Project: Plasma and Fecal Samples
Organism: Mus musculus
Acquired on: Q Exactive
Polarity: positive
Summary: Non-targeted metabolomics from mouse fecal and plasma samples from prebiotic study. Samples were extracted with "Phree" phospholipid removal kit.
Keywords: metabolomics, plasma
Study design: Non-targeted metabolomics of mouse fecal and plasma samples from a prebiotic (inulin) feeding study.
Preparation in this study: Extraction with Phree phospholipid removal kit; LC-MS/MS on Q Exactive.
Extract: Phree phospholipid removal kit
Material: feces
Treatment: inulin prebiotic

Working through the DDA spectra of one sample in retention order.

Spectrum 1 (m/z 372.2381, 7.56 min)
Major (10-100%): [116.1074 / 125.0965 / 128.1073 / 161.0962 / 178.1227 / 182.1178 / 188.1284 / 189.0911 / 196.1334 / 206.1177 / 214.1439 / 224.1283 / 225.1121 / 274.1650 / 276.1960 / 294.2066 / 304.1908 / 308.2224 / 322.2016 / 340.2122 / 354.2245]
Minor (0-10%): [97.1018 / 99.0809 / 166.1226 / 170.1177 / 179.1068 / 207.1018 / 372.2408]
Ion C19H34NO6+, likely [M+H]+ of C19H33NO6; structure open. Confidence 0.91.
Peak formulas, by exact mass: 97.1018 C7H13+; 99.0809 C6H11O+; 116.1074 C6H14NO+; 125.0965 C8H13O+; 128.1073 C7H14NO+; 161.0962 C11H13O+; 166.1226 C10H16NO+; 170.1177 C9H16NO2+; 178.1227 C11H16NO+; 179.1068 C11H15O2+; 182.1178 C10H16NO2+; 188.1284 C9H18NO3+; 189.0911 C12H13O2+; 196.1334 C11H18NO2+; 214.1439 C11H20NO3+; 224.1283 C12H18NO3+; 225.1121 C12H17O4+; 274.1650 C13H24NO5+ loss of C6H10O; 276.1960 C17H26NO2+ loss of C2H8O4; 294.2066 C17H28NO3+ loss of C2H6O3; 304.1908 C18H26NO3+ loss of CH8O3; 308.2224 C18H30NO3+ loss of CH2O2 + H2O; 322.2016 C18H28NO4+ loss of CH6O2; 340.2122 C18H30NO5+ loss of CH4O; 372.2408 C19H34NO6+ (precursor)

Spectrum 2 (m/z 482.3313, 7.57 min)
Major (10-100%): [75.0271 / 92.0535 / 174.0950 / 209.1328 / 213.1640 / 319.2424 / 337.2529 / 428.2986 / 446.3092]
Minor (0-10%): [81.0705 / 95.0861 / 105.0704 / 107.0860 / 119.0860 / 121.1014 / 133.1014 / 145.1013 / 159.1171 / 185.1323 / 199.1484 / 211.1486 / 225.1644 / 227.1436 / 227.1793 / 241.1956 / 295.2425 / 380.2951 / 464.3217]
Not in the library, but it fragments like Met-CA (CSCCC(NC(=O)CCC(C)C1CCC2C3C(O)CC4CC(O)CCC4(C)C3CC(O)C12C)C(=O)O) offset by -58.0055 = -C2H2O2. Formula C27H47NO4S, [M+H]+. The scaffold is a hypothesis.
Peak formulas, by exact mass: 75.0271 C3H7S+; 92.0535 C3H10NS+; 95.0861 C7H11+; 105.0704 C8H9+; 107.0860 C8H11+; 119.0860 C9H11+; 121.1014 C9H13+; 133.1014 C10H13+; 145.1013 C11H13+; 159.1171 C12H15+; 174.0950 C8H16NOS+; 185.1323 C14H17+; 199.1484 C15H19+; 209.1328 C16H17+; 211.1486 C16H19+; 213.1640 C16H21+; 225.1644 C17H21+; 227.1436 C16H19O+; 227.1793 C17H23+; 241.1956 C18H25+; 319.2424 C24H31+; 337.2529 C24H33O+; 380.2951 C26H38NO+; 428.2986 C27H42NOS+ loss of 3 H2O; 446.3092 C27H44NO2S+ loss of 2 H2O

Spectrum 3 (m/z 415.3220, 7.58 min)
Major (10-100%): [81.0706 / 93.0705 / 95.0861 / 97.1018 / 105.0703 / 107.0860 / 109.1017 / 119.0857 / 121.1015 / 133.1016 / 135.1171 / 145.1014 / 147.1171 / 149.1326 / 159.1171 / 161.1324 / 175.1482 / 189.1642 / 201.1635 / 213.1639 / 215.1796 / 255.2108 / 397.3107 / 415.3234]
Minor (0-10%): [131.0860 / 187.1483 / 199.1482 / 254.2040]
Composition C27H43O3+; not identified further. Class: Steroids and steroid derivatives. Confidence 1.00.
Peak formulas, by exact mass: 81.0706 C6H9+; 93.0705 C7H9+; 95.0861 C7H11+; 97.1018 C7H13+; 105.0703 C8H9+; 107.0860 C8H11+; 109.1017 C8H13+; 119.0857 C9H11+; 121.1015 C9H13+; 131.0860 C10H11+; 133.1016 C10H13+; 135.1171 C10H15+; 145.1014 C11H13+; 147.1171 C11H15+; 149.1326 C11H17+; 159.1171 C12H15+; 161.1324 C12H17+; 175.1482 C13H19+; 187.1483 C14H19+; 189.1642 C14H21+; 199.1482 C15H19+; 201.1635 C15H21+; 213.1639 C16H21+; 215.1796 C16H23+; 255.2108 C19H27+; 397.3107 C27H41O2+ loss of H2O; 415.3234 C27H43O3+ (precursor)

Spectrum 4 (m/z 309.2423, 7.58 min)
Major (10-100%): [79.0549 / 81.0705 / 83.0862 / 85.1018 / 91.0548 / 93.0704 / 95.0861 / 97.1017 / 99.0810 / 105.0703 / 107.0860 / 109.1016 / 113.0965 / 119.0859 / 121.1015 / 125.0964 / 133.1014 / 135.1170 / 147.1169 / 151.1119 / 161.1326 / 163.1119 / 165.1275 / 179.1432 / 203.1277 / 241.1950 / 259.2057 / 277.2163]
Composition C19H33O3+; not identified further. Class: Fatty Acyls. Confidence 1.00.
Peak formulas, by exact mass: 79.0549 C6H7+; 81.0705 C6H9+; 83.0862 C6H11+; 85.1018 C6H13+; 91.0548 C7H7+; 93.0704 C7H9+; 95.0861 C7H11+; 97.1017 C7H13+; 99.0810 C6H11O+; 105.0703 C8H9+; 107.0860 C8H11+; 109.1016 C8H13+; 113.0965 C7H13O+; 119.0859 C9H11+; 121.1015 C9H13+; 125.0964 C8H13O+; 133.1014 C10H13+; 135.1170 C10H15+; 147.1169 C11H15+; 151.1119 C10H15O+; 161.1326 C12H17+; 163.1119 C11H15O+; 165.1275 C11H17O+; 179.1432 C12H19O+; 241.1950 C18H25+ loss of CH8O3; 259.2057 C18H27O+ loss of CH6O2; 277.2163 C18H29O2+ loss of CH4O

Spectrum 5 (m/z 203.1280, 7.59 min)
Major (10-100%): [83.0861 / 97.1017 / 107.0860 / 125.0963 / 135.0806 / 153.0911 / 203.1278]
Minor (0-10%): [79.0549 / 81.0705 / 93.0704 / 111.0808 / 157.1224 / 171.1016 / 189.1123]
Composition C10H19O4+; not identified further. Possibly formed in the source. Confidence 1.00.
Peak formulas, by exact mass: 79.0549 C6H7+; 81.0705 C6H9+; 83.0861 C6H11+; 93.0704 C7H9+; 97.1017 C7H13+; 107.0860 C8H11+ loss of C2H8O4; 125.0963 C8H13O+ loss of C2H6O3; 135.0806 C9H11O+ loss of CH8O3; 153.0911 C9H13O2+ loss of CH6O2; 157.1224 C9H17O2+ loss of CH2O2; 203.1278 C10H19O4+ (precursor)

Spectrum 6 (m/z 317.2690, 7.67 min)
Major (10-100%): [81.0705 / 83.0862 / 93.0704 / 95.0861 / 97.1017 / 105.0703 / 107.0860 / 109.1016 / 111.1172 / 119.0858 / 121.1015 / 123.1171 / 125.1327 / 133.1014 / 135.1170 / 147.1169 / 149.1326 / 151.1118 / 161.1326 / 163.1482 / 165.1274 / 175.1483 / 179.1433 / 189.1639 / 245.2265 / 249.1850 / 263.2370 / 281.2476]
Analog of 8-hydroxy-8-(3-octyloxiran-2-yl)octanoic acid (CCCCCCCCC1OC1C(O)CCCCCCC(=O)O); mass difference +2.0157, +H2. Ion C18H37O4+, neutral C18H36O4. Suggests two more hydrogens (a reduced form). The scaffold is a hypothesis.
Peak formulas, by exact mass: 81.0705 C6H9+; 83.0862 C6H11+; 93.0704 C7H9+; 95.0861 C7H11+; 97.1017 C7H13+; 105.0703 C8H9+; 107.0860 C8H11+; 109.1016 C8H13+; 111.1172 C8H15+; 119.0858 C9H11+; 121.1015 C9H13+; 123.1171 C9H15+; 125.1327 C9H17+; 133.1014 C10H13+; 135.1170 C10H15+; 147.1169 C11H15+; 149.1326 C11H17+; 151.1118 C10H15O+; 161.1326 C12H17+; 163.1482 C12H19+; 165.1274 C11H17O+; 245.2265 C18H29+ loss of H8O4; 263.2370 C18H31O+ loss of 3 H2O; 281.2476 C18H33O2+ loss of 2 H2O

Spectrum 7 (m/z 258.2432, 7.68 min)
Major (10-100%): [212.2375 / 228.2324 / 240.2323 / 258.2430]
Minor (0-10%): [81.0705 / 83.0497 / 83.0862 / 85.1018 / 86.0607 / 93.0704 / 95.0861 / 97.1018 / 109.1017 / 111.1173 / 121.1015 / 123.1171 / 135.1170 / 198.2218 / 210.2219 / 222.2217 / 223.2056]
Composition C15H32NO2+; not identified further. Confidence 1.00.
Peak formulas, by exact mass: 81.0705 C6H9+; 83.0862 C6H11+; 86.0607 C4H8NO+; 95.0861 C7H11+; 97.1018 C7H13+; 109.1017 C8H13+; 123.1171 C9H15+; 198.2218 C13H28N+ loss of C2H4O2; 210.2219 C14H28N+ loss of CH4O2; 212.2375 C14H30N+ loss of CH2O2; 222.2217 C15H28N+ loss of 2 H2O; 228.2324 C14H30NO+ loss of CH2O; 240.2323 C15H30NO+ loss of H2O; 258.2430 C15H32NO2+ (precursor)

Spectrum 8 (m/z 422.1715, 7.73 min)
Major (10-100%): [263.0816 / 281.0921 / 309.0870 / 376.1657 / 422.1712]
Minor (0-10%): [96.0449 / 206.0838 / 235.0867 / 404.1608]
Ion C23H24N3O5+, likely [M+H]+ of C23H23N3O5; structure open. Confidence 0.88.
Candidates for C23H23N3O5 [M+H]+, with the chance of each: CC(C)CC(NC(=O)c1cc2c([nH]c3ccccc32)c(-c2ccc(CO)o2)n1)C(=O)O (in silico) 11%; CCC(C)C(NC(=O)c1cc2c([nH]c3ccccc32)c(-c2ccc(CO)o2)n1)C(=O)O (in silico) 8%; not listed 81%
Peak formulas, by exact mass: 263.0816 C16H11N2O2+; 281.0921 C16H13N2O3+; 309.0870 C17H13N2O4+; 376.1657 C22H22N3O3+ loss of CH2O2; 404.1608 C23H22N3O4+ loss of H2O; 422.1712 C23H24N3O5+ (precursor)

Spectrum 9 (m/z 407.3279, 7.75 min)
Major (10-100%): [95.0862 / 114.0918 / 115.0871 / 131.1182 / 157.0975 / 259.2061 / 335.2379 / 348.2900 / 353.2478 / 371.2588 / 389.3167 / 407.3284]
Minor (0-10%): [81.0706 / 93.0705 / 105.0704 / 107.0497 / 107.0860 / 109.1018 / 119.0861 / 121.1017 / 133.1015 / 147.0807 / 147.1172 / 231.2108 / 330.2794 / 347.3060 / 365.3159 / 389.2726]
Composition C24H43N2O3+; not identified further. Confidence 0.92.
Peak formulas, by exact mass: 81.0706 C6H9+; 93.0705 C7H9+; 95.0862 C7H11+; 105.0704 C8H9+; 107.0497 C7H7O+; 107.0860 C8H11+; 109.1018 C8H13+; 114.0918 C6H12NO+; 115.0871 C5H11N2O+; 119.0861 C9H11+; 121.1017 C9H13+; 131.1182 C6H15N2O+; 133.1015 C10H13+; 147.0807 C10H11O+; 147.1172 C11H15+; 157.0975 C7H13N2O2+; 231.2108 C17H27+; 259.2061 C18H27O+; 330.2794 C22H36NO+ loss of C2H7NO2; 347.3060 C22H39N2O+ loss of C2H4O2; 348.2900 C22H38NO2+ loss of C2H5NO; 365.3159 C22H41N2O2+ loss of C2H2O; 389.3167 C24H41N2O2+ loss of H2O; 407.3284 C24H43N2O3+ (precursor)

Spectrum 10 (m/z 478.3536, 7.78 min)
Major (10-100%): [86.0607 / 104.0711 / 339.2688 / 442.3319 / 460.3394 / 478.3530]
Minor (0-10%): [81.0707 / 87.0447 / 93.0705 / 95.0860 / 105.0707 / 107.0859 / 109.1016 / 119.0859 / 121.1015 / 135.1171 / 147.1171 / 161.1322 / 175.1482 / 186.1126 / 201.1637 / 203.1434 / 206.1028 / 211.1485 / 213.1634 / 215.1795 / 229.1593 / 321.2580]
Ion C28H48NO5+, likely [M+H]+ of C28H47NO5; structure open. Class: Steroids and steroid derivatives. Confidence 0.94.
Candidates for C28H47NO5 [M+H]+, with the chance of each: CC(CCC(=O)NCCCC(=O)O)C1CCC2C3CCC4CC(O)CCC4(C)C3CC(O)C12C (in silico) 12%; not listed 88%
Peak formulas, by exact mass: 81.0707 C6H9+; 86.0607 C4H8NO+; 87.0447 C4H7O2+; 95.0860 C7H11+; 104.0711 C4H10NO2+; 135.1171 C10H15+; 186.1126 C9H16NO3+; 206.1028 C8H16NO5+; 211.1485 C16H19+; 215.1795 C16H23+; 442.3319 C28H44NO3+ loss of 2 H2O; 478.3530 C28H48NO5+ (precursor)

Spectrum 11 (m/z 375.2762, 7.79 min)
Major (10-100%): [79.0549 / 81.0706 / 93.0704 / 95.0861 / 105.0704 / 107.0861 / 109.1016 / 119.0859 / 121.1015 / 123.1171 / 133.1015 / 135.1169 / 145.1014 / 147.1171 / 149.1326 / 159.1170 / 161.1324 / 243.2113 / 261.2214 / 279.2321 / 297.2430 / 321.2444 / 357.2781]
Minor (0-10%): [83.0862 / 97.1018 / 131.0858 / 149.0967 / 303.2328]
Ion C20H39O6+, likely [M+H]+ of C20H38O6; structure open. Class: Fatty Acyls. Confidence 0.98.
Peak formulas, by exact mass: 79.0549 C6H7+; 81.0706 C6H9+; 83.0862 C6H11+; 93.0704 C7H9+; 95.0861 C7H11+; 97.1018 C7H13+; 105.0704 C8H9+; 107.0861 C8H11+; 109.1016 C8H13+; 119.0859 C9H11+; 121.1015 C9H13+; 123.1171 C9H15+; 131.0858 C10H11+; 133.1015 C10H13+; 135.1169 C10H15+; 145.1014 C11H13+; 147.1171 C11H15+; 149.0967 C10H13O+; 149.1326 C11H17+; 159.1170 C12H15+; 161.1324 C12H17+; 243.2113 C18H27+; 261.2214 C18H29O+; 279.2321 C18H31O2+ loss of C2H8O4; 297.2430 C18H33O3+ loss of C2H6O3; 303.2328 C20H31O2+ loss of H8O4; 321.2444 C20H33O3+ loss of 3 H2O

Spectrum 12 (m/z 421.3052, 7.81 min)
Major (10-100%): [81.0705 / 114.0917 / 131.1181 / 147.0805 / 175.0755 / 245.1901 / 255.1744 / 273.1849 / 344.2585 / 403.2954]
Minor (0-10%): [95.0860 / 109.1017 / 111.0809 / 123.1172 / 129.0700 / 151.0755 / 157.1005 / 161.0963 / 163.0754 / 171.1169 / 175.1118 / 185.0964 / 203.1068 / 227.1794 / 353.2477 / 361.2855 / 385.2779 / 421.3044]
Ion C24H41N2O4+, likely [M+H]+ of C24H40N2O4; structure open. Confidence 0.81.
Peak formulas, by exact mass: 81.0705 C6H9+; 95.0860 C7H11+; 109.1017 C8H13+; 111.0809 C7H11O+; 114.0917 C6H12NO+; 123.1172 C9H15+; 129.0700 C10H9+; 131.1181 C6H15N2O+; 147.0805 C10H11O+; 151.0755 C9H11O2+; 161.0963 C11H13O+; 163.0754 C10H11O2+; 171.1169 C13H15+; 175.0755 C11H11O2+; 175.1118 C12H15O+; 185.0964 C13H13O+; 203.1068 C13H15O2+; 227.1794 C17H23+; 245.1901 C17H25O+; 273.1849 C18H25O2+; 344.2585 C22H34NO2+ loss of C2H7NO2; 361.2855 C22H37N2O2+ loss of C2H4O2; 403.2954 C24H39N2O3+ loss of H2O; 421.3044 C24H41N2O4+ (precursor)

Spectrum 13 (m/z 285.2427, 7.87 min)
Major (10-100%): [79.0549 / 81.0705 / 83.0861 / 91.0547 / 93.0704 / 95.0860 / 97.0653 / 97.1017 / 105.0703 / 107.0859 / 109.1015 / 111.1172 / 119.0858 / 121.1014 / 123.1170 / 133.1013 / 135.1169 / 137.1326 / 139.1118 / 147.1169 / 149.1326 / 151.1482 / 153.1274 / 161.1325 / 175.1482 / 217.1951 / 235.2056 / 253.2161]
Composition C17H33O3+; not identified further. Class: Fatty Acyls. Confidence 1.00.
Peak formulas, by exact mass: 79.0549 C6H7+; 81.0705 C6H9+; 83.0861 C6H11+; 91.0547 C7H7+; 93.0704 C7H9+; 95.0860 C7H11+; 97.0653 C6H9O+; 97.1017 C7H13+; 105.0703 C8H9+; 107.0859 C8H11+; 109.1015 C8H13+; 111.1172 C8H15+; 119.0858 C9H11+; 121.1014 C9H13+; 123.1170 C9H15+; 133.1013 C10H13+; 135.1169 C10H15+; 137.1326 C10H17+; 139.1118 C9H15O+; 147.1169 C11H15+; 149.1326 C11H17+; 151.1482 C11H19+; 153.1274 C10H17O+; 217.1951 C16H25+ loss of CH8O3; 235.2056 C16H27O+ loss of CH6O2; 253.2161 C16H29O2+ loss of CH4O

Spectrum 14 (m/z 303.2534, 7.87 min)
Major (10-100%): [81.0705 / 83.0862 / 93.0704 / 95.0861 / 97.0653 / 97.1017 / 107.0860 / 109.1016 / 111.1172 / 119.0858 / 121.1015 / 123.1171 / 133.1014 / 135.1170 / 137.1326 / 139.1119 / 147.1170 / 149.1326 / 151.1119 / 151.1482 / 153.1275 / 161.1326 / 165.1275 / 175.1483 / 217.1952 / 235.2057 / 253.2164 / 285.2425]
Ion C17H35O4+, likely [M+H]+ of C17H34O4; structure open. Class: Fatty Acyls. Confidence 0.99.
Candidates for C17H34O4 [M+H]+, with the chance of each: methyl 10,16-dihydroxyhexadecanoate, COC(=O)CCCCCCCCC(O)CCCCCCO 28%; methyl 9,16-dihydroxyhexadecanoate, COC(=O)CCCCCCCC(O)CCCCCCCO 14%; methyl 7,16-dihydroxyhexadecanoate, COC(=O)CCCCCC(O)CCCCCCCCCO 4%; methyl 8,16-dihydroxyhexadecanoate, COC(=O)CCCCCCC(O)CCCCCCCCO 3%; not listed 51%
Peak formulas, by exact mass: 81.0705 C6H9+; 83.0862 C6H11+; 93.0704 C7H9+; 95.0861 C7H11+; 97.0653 C6H9O+; 97.1017 C7H13+; 107.0860 C8H11+; 109.1016 C8H13+; 111.1172 C8H15+; 119.0858 C9H11+; 121.1015 C9H13+; 123.1171 C9H15+; 133.1014 C10H13+; 135.1170 C10H15+; 137.1326 C10H17+; 139.1119 C9H15O+; 147.1170 C11H15+; 149.1326 C11H17+; 151.1119 C10H15O+; 151.1482 C11H19+; 153.1275 C10H17O+; 161.1326 C12H17+; 165.1275 C11H17O+; 217.1952 C16H25+ loss of CH10O4; 235.2057 C16H27O+ loss of CH8O3; 253.2164 C16H29O2+ loss of CH6O2; 285.2425 C17H33O3+ loss of H2O

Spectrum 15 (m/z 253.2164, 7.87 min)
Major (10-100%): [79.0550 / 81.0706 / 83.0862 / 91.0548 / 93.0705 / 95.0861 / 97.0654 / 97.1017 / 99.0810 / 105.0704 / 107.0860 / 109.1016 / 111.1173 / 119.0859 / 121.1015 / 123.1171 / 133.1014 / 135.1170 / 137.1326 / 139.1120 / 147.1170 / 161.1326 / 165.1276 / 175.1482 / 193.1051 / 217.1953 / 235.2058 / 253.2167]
Composition C16H29O2+; not identified further. Class: Fatty Acyls. Confidence 1.00.
Peak formulas, by exact mass: 79.0550 C6H7+; 81.0706 C6H9+; 83.0862 C6H11+; 91.0548 C7H7+; 93.0705 C7H9+; 95.0861 C7H11+; 97.0654 C6H9O+; 97.1017 C7H13+; 99.0810 C6H11O+; 105.0704 C8H9+; 107.0860 C8H11+; 109.1016 C8H13+; 111.1173 C8H15+; 119.0859 C9H11+; 121.1015 C9H13+; 123.1171 C9H15+; 133.1014 C10H13+; 135.1170 C10H15+; 137.1326 C10H17+; 139.1120 C9H15O+; 165.1276 C11H17O+ loss of C5H12O; 175.1482 C13H19+ loss of C3H10O2; 217.1953 C16H25+ loss of 2 H2O; 235.2058 C16H27O+ loss of H2O; 253.2167 C16H29O2+ (precursor)

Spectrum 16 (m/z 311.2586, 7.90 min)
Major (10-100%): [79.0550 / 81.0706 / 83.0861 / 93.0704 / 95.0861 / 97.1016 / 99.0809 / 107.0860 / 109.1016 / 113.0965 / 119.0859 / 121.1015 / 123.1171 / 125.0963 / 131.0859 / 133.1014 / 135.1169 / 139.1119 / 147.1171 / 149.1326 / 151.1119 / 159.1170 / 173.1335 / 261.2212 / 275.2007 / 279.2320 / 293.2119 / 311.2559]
Composition C19H35O3+; not identified further. Confidence 1.00.
Peak formulas, by exact mass: 79.0550 C6H7+; 81.0706 C6H9+; 83.0861 C6H11+; 93.0704 C7H9+; 95.0861 C7H11+; 97.1016 C7H13+; 99.0809 C6H11O+; 107.0860 C8H11+; 109.1016 C8H13+; 113.0965 C7H13O+; 119.0859 C9H11+; 121.1015 C9H13+; 123.1171 C9H15+; 125.0963 C8H13O+; 131.0859 C10H11+; 133.1014 C10H13+; 135.1169 C10H15+; 139.1119 C9H15O+; 147.1171 C11H15+; 149.1326 C11H17+; 151.1119 C10H15O+; 159.1170 C12H15+; 261.2212 C18H29O+ loss of CH6O2; 279.2320 C18H31O2+ loss of CH4O; 311.2559 C19H35O3+ (precursor)

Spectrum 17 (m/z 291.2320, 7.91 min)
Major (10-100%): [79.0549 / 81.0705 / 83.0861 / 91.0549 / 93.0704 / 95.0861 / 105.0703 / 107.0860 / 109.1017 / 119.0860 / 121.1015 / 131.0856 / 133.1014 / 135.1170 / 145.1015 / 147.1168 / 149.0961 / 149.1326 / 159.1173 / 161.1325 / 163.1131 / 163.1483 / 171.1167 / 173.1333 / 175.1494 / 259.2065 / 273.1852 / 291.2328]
Composition C19H31O2+; not identified further. Class: Fatty Acyls. Confidence 1.00.
Peak formulas, by exact mass: 79.0549 C6H7+; 81.0705 C6H9+; 83.0861 C6H11+; 91.0549 C7H7+; 93.0704 C7H9+; 95.0861 C7H11+; 105.0703 C8H9+; 107.0860 C8H11+; 109.1017 C8H13+; 119.0860 C9H11+; 121.1015 C9H13+; 131.0856 C10H11+; 133.1014 C10H13+; 135.1170 C10H15+; 145.1015 C11H13+; 147.1168 C11H15+; 149.0961 C10H13O+; 149.1326 C11H17+; 159.1173 C12H15+; 161.1325 C12H17+; 163.1483 C12H19+; 173.1333 C13H17+; 175.1494 C13H19+; 259.2065 C18H27O+ loss of CH4O; 291.2328 C19H31O2+ (precursor)

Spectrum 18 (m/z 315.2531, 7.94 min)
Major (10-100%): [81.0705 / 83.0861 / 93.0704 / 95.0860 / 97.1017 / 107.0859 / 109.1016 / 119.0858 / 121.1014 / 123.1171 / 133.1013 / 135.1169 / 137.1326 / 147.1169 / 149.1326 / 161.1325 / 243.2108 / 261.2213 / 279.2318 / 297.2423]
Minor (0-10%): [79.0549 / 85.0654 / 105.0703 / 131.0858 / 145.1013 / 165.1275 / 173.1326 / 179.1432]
Ion C18H35O4+, likely [M+H]+ of C18H34O4; structure open. Confidence 0.82.
Candidates for C18H34O4 [M+H]+, with the chance of each: 18-hydroxy-(9,10)-epoxy-octadecanoate, O=C(O)CCCCCCCC1OC1CCCCCCCCO 10%; not listed 90%
Peak formulas, by exact mass: 79.0549 C6H7+; 81.0705 C6H9+; 83.0861 C6H11+; 85.0654 C5H9O+; 93.0704 C7H9+; 95.0860 C7H11+; 97.1017 C7H13+; 105.0703 C8H9+; 107.0859 C8H11+; 109.1016 C8H13+; 119.0858 C9H11+; 121.1014 C9H13+; 123.1171 C9H15+; 131.0858 C10H11+; 133.1013 C10H13+; 135.1169 C10H15+; 137.1326 C10H17+; 145.1013 C11H13+; 147.1169 C11H15+; 149.1326 C11H17+; 161.1325 C12H17+; 165.1275 C11H17O+; 173.1326 C13H17+; 243.2108 C18H27+ loss of H8O4; 261.2213 C18H29O+ loss of 3 H2O; 279.2318 C18H31O2+ loss of 2 H2O; 297.2423 C18H33O3+ loss of H2O

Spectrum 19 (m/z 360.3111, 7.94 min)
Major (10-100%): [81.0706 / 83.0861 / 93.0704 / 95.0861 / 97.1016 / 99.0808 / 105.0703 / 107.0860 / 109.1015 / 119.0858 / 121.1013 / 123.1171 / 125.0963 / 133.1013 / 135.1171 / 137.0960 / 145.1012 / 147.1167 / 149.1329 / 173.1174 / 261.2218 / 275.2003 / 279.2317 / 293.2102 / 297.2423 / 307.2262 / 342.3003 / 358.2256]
Ion formula probably C20H42NO4+. Confidence 0.50.
Peak formulas, by exact mass: 81.0706 C6H9+; 83.0861 C6H11+; 93.0704 C7H9+; 95.0861 C7H11+; 97.1016 C7H13+; 99.0808 C6H11O+; 105.0703 C8H9+; 107.0860 C8H11+; 109.1015 C8H13+; 119.0858 C9H11+; 121.1013 C9H13+; 123.1171 C9H15+; 125.0963 C8H13O+; 133.1013 C10H13+; 135.1171 C10H15+; 137.0960 C9H13O+; 145.1012 C11H13+; 147.1167 C11H15+; 149.1329 C11H17+; 173.1174 C9H17O3+; 261.2218 C18H29O+ loss of C2H13NO3; 279.2317 C18H31O2+ loss of C2H11NO2; 297.2423 C18H33O3+ loss of C2H9NO; 342.3003 C20H40NO3+ loss of H2O

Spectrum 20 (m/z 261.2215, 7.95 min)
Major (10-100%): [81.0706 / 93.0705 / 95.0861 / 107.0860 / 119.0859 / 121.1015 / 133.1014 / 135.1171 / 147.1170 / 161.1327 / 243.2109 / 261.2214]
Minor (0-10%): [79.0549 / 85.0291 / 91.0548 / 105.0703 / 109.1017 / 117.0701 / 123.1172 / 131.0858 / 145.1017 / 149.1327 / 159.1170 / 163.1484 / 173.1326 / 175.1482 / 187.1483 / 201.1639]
Composition C18H29O+; not identified further. Confidence 1.00.
Peak formulas, by exact mass: 79.0549 C6H7+; 81.0706 C6H9+; 91.0548 C7H7+; 93.0705 C7H9+; 95.0861 C7H11+; 105.0703 C8H9+; 107.0860 C8H11+; 109.1017 C8H13+; 117.0701 C9H9+; 119.0859 C9H11+; 121.1015 C9H13+; 123.1172 C9H15+; 131.0858 C10H11+; 133.1014 C10H13+; 135.1171 C10H15+; 145.1017 C11H13+; 147.1170 C11H15+; 149.1327 C11H17+; 159.1170 C12H15+; 161.1327 C12H17+; 163.1484 C12H19+ loss of C6H10O; 173.1326 C13H17+ loss of C5H12O; 175.1482 C13H19+ loss of C5H10O; 187.1483 C14H19+ loss of C4H10O; 201.1639 C15H21+ loss of C3H8O; 243.2109 C18H27+ loss of H2O; 261.2214 C18H29O+ (precursor)
